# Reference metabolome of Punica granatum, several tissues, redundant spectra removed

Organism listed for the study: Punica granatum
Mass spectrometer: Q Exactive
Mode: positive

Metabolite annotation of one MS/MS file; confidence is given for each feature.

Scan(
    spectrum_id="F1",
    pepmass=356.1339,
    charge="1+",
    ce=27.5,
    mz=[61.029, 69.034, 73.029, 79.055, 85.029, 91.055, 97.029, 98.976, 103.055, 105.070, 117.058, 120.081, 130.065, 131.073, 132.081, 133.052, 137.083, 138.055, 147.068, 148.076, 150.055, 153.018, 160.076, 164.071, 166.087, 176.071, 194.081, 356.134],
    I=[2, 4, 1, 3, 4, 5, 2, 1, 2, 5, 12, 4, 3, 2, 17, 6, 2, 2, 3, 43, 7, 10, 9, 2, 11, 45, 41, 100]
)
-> Fragments: 176.071 C10H10NO2+, 148.076 C9H10NO+. Ion formula C16H22NO8+; adduct and structure open.

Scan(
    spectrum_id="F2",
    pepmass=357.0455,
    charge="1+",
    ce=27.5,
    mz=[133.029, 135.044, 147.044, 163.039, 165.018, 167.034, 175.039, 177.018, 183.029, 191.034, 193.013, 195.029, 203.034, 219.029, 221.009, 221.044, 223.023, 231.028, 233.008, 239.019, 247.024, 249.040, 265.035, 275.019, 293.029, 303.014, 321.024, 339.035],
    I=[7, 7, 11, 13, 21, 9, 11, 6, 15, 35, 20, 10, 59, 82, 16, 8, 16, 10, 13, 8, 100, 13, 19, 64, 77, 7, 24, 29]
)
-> Fragment formulas: 293.029 C13H9O8+, 275.019 C13H7O7+, 247.024 C12H7O6+, 219.029 C11H7O5+. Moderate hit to Chebulic acid, O=C(O)CC(C(=O)O)C1c2c(cc(O)c(O)c2O)C(=O)OC1C(=O)O; C14H12O11 as [M+H]+. The formula is firmer than the structure. Compound class: Benzenoids / Benzene and substituted derivatives.

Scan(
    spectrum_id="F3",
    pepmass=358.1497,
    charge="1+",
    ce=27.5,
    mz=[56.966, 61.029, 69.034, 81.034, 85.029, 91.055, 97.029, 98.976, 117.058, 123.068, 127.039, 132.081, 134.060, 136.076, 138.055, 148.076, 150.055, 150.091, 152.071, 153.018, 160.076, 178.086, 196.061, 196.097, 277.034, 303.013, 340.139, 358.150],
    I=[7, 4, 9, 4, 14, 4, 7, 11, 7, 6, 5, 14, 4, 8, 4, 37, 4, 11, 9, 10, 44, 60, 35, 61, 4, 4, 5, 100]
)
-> Peaks explained: 196.097 C10H14NO3+, 196.061 C9H10NO4+, 178.086 C10H12NO2+, 160.076 C10H10NO+, 148.076 C9H10NO+, 85.029 C4H5O2+. Ion formula C16H24NO8+; adduct and structure open.

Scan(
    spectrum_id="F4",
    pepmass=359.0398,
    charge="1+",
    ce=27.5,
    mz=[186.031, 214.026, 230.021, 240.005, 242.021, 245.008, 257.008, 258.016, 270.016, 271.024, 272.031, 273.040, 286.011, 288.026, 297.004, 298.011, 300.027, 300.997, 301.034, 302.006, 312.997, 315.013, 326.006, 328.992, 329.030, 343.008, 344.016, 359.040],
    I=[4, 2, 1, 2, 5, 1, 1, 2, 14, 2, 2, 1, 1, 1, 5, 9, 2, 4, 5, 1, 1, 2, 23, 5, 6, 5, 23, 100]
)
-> Likely formula C17H10O9 ([M+H]+, ion C17H11O9+).

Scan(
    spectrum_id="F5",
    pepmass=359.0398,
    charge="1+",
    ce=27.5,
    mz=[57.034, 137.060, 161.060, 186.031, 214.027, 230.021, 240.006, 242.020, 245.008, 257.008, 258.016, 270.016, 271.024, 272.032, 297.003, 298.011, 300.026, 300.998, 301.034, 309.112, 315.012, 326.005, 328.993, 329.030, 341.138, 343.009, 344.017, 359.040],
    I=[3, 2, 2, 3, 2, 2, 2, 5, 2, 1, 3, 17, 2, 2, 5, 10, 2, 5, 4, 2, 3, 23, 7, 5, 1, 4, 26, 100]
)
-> Fragment formulas: 329.030 C16H9O8+, 301.034 C15H9O7+. Likely formula C17H10O9 ([M+H]+, ion C17H11O9+).

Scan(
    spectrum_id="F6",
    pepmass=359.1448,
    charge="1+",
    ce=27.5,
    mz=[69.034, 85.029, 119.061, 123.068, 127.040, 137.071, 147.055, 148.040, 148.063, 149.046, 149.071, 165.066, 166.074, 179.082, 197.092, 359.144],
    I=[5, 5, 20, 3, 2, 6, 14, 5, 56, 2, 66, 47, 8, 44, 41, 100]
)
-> Likely formula C15H22N2O8 ([M+H]+, ion C15H23N2O8+). Likely class: Pyridines and derivatives.

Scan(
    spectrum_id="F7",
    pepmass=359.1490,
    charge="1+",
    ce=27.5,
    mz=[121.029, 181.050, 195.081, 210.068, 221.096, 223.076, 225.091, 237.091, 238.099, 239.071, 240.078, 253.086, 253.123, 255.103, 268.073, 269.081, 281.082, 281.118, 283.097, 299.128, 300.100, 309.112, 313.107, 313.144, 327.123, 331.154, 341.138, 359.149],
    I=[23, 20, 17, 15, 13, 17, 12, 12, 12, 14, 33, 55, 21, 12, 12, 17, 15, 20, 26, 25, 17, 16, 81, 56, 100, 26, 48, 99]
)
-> Likely formula C20H22O6 ([M+H]+, ion C20H23O6+). Likely class: 2-arylbenzofuran flavonoids.
Possible structures for C20H22O6 [M+H]+ (probability): COc1cc(-c2cc3cc(CCCO)cc(OC)c3o2)cc(OC)c1O: 44% | not listed: 56%

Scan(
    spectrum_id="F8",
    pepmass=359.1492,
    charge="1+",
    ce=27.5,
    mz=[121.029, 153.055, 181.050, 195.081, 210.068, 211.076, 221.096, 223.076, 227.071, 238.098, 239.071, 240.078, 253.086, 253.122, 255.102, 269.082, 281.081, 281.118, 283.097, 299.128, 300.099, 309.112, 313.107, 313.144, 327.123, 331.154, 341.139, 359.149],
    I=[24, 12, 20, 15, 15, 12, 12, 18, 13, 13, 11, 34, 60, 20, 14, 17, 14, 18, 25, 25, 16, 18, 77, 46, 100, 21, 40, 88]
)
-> Likely formula C20H22O6 ([M+H]+, ion C20H23O6+). Likely class: 2-arylbenzofuran flavonoids.
Possible structures for C20H22O6 [M+H]+ (probability): COc1cc(-c2cc3cc(CCCO)cc(OC)c3o2)cc(OC)c1O: 44% | not listed: 56%

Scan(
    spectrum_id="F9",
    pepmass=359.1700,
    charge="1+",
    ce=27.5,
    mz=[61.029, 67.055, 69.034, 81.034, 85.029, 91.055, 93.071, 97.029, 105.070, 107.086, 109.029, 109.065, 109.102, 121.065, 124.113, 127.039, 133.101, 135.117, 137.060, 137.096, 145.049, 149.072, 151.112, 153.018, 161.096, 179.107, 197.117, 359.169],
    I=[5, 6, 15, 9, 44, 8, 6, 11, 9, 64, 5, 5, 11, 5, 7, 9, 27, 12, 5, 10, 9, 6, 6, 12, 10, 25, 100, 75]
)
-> Peaks explained: 197.117 C11H17O3+, 107.086 C8H11+, 85.029 C4H5O2+. Likely formula C17H26O8 ([M+H]+, ion C17H27O8+).
Possible structures for C17H26O8 [M+H]+ (probability): CC1(C)CC(OC2OC(CO)C(O)C(O)C2O)CC2(C)OC(=O)C=C12: 38% | not listed: 62%

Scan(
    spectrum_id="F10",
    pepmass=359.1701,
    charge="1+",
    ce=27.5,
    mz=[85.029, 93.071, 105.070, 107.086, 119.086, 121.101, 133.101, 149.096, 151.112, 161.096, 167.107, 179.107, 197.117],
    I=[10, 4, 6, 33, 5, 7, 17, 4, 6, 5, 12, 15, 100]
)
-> Likely formula C17H26O8 ([M+H]+, ion C17H27O8+).

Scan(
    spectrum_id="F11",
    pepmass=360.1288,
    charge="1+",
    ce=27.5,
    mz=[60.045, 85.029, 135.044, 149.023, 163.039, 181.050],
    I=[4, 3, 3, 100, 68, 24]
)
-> Main product ions: 163.039 C9H7O3+, 149.023 C8H5O3+. Ion formula C15H22NO9+; adduct and structure open. Likely class: Organooxygen compounds.

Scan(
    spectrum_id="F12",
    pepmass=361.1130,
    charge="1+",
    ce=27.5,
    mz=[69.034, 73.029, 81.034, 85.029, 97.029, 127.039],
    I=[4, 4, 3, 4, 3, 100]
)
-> Likely formula C15H20O10 ([M+H]+, ion C15H21O10+).
Possible structures for C15H20O10 [M+H]+ (probability): Cc1occc(=O)c1OC1OC(COC(=O)C(C)O)C(O)C(O)C1O (in silico): 17% | not listed: 83%

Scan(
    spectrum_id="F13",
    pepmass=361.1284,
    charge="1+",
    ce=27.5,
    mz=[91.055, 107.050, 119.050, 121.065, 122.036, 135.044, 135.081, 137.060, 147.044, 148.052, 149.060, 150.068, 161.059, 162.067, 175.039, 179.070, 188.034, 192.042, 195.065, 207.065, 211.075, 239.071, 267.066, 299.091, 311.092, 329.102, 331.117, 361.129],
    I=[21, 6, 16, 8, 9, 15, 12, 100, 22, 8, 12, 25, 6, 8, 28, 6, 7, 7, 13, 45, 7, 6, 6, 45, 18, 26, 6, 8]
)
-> Ion formula C19H21O7+; adduct and structure open.

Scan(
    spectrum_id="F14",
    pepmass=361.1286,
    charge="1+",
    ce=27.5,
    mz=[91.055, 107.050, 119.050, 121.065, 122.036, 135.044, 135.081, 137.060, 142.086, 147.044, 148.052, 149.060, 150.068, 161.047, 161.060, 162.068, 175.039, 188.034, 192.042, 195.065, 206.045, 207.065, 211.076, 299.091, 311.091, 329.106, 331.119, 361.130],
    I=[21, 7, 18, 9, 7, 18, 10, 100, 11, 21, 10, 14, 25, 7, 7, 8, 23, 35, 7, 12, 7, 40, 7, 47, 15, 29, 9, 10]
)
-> Peaks explained: 299.091 C17H15O5+, 207.065 C11H11O4+, 137.060 C8H9O2+. Ion formula C19H21O7+; adduct and structure open.

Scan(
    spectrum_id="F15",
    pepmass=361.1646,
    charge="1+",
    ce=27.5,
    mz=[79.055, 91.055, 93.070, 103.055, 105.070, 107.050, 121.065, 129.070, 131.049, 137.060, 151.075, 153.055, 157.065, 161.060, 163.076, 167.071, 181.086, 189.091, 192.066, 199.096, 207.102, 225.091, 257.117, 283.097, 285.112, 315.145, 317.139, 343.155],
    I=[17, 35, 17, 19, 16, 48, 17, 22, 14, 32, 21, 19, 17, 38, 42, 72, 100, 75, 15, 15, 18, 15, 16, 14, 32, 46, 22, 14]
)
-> Ion formula C20H25O6+; adduct and structure open.

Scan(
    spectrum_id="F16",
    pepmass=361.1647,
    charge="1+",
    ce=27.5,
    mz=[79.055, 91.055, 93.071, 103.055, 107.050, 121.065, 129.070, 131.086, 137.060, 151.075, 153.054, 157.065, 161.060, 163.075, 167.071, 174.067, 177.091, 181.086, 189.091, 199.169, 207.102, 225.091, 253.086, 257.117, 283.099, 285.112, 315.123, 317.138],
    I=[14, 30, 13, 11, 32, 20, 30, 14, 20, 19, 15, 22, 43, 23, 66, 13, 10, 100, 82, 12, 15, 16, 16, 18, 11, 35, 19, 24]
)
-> Ion formula C20H25O6+; adduct and structure open.

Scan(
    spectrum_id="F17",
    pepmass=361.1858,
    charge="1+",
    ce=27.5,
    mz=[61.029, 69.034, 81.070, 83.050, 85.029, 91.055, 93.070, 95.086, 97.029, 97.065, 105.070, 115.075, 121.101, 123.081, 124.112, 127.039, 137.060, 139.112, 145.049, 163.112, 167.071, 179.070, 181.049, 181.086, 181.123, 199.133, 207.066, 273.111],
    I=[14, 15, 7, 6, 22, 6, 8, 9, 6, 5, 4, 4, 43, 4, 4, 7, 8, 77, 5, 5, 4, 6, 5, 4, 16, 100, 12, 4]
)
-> Fragments: 199.133 C11H19O3+, 139.112 C9H15O+, 121.101 C9H13+. Likely formula C17H28O8 ([M+H]+, ion C17H29O8+).

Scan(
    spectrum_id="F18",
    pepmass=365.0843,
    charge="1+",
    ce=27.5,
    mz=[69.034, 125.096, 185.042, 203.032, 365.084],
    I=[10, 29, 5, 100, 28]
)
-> Peaks explained: 203.032 C9H8NaO4+, 125.096 C8H13O+, 69.034 C4H5O+. Likely formula C15H18O9 ([M+Na]+, ion C15H18NaO9+).

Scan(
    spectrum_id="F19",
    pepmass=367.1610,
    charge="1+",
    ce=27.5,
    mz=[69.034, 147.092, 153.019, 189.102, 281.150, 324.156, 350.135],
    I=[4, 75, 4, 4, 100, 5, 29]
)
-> Best formula C16H22N4O6 as [M+H]+; not identified further.

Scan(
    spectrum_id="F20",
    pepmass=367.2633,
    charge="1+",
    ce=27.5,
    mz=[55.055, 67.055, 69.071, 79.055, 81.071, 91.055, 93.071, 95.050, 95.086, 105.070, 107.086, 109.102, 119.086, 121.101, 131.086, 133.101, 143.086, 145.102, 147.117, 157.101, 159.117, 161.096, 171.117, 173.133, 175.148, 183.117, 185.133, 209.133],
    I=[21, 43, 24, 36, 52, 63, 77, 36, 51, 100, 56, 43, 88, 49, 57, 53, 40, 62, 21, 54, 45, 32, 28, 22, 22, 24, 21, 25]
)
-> Ion formula C25H35O2+; adduct and structure open. Likely class: Prenol lipids.
Possible structures (probability): CC(C=O)=CC=CC=C(C)C=CC=C(C)C=CC1C(C)=CC(O)CC1(C)C as [M+H]+: 19% | CC(C=O)=CC=CC=C(C)C=CC=C(C)C=CC1(O)C(C)(C)CCCC1(C)O as [M+H-H2O]+: 8% | not listed: 73%
